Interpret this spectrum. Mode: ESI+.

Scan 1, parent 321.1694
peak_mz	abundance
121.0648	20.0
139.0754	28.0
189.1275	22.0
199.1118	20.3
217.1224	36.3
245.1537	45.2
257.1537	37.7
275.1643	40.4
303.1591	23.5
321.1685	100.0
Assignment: C18H25O5+; most likely C18H24O5 as [M+H]+. No structure assigned. It comes off at 214 s.
Assigned peaks: m/z 121.0648 C8H9O+; m/z 139.0754 C8H11O2+; m/z 189.1275 C13H17O+; m/z 199.1118 C14H15O+; m/z 217.1224 C14H17O2+; m/z 245.1537 C16H21O2+ (C2H4O3 lost); m/z 257.1537 C17H21O2+ (CH2O2 + H2O lost); m/z 275.1643 C17H23O3+ (CH2O2 lost); m/z 303.1591 C18H23O4+ (H2O lost); m/z 321.1685 C18H25O5+ (precursor)

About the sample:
Organism or sample type: Alternaria
Mass spectrometer: Q Exactive
Study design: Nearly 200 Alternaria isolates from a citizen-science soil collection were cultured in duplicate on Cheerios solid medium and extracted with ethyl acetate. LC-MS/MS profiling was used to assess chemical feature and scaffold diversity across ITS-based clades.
Extract: ethyl acetate
Material: fungal culture extract
Method: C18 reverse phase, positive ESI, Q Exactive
Time: 3 weeks
Title: Chemical and Genetic Fungal Diversity
Tags: LCMS, ALTERNARIA
Repository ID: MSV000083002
